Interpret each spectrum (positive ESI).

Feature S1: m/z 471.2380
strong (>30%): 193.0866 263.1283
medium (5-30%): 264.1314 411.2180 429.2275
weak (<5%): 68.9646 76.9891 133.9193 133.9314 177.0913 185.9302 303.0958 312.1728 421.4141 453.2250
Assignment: Best ion formula, uncertain: C27H35O7+. Retention 5.4 min.
Peak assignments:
193.0866 = C11H13O3+
263.1283 = C15H19O4+
411.2180 = C25H31O5+ (C2H4O2 lost)
429.2275 = C25H33O6+ (C2H2O lost)

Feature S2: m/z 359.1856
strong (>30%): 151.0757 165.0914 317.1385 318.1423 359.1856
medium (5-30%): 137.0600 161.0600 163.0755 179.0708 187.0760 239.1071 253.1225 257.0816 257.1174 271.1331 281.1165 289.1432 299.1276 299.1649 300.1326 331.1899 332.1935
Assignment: Ion formula C21H27O5+; adduct and structure open. Retention 5.4 min.
Peak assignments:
137.0600 = C8H9O2+
151.0757 = C9H11O2+
161.0600 = C10H9O2+
163.0755 = C10H11O2+
165.0914 = C10H13O2+
179.0708 = C10H11O3+
187.0760 = C12H11O2+
239.1071 = C16H15O2+
253.1225 = C17H17O2+
257.0816 = C15H13O4+
257.1174 = C16H17O3+
271.1331 = C17H19O3+ (C4H8O2 lost)
289.1432 = C17H21O4+ (C4H6O lost)
299.1276 = C18H19O4+ (C3H8O lost)
299.1649 = C19H23O3+ (C2H4O2 lost)
317.1385 = C18H21O5+ (C3H6 lost)
331.1899 = C20H27O4+ (CO lost)
359.1856 = C21H27O5+ (precursor)

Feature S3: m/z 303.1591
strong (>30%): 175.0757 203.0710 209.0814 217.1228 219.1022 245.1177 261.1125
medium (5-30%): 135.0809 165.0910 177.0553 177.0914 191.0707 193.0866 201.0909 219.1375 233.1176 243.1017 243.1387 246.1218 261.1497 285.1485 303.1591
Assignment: Ion formula C18H23O4+; adduct and structure open. Retention 5.4 min.
Peak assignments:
135.0809 = C9H11O+
165.0910 = C10H13O2+
175.0757 = C11H11O2+
177.0553 = C10H9O3+
177.0914 = C11H13O2+
191.0707 = C11H11O3+
193.0866 = C11H13O3+
201.0909 = C13H13O2+
203.0710 = C12H11O3+
209.0814 = C11H13O4+ (C7H10 lost)
217.1228 = C14H17O2+ (C4H6O2 lost)
219.1022 = C13H15O3+ (C5H8O lost)
233.1176 = C14H17O3+ (C4H6O lost)
243.1017 = C15H15O3+ (C3H8O lost)
243.1387 = C16H19O2+ (C2H4O2 lost)
245.1177 = C15H17O3+ (C3H6O lost)
261.1125 = C15H17O4+ (C3H6 lost)
261.1497 = C16H21O3+ (C2H2O lost)
285.1485 = C18H21O3+ (H2O lost)
303.1591 = C18H23O4+ (precursor)

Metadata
Sample origin: Homo sapiens
Instrument: Q Exactive
Run details: material: tooth crown (enamel and dentin); treatment: peroxymonosulfate bleaching; method: C18 LC-MS/MS positive mode DDA, Q Exactive
Title: phase 3 300 human teeth samples
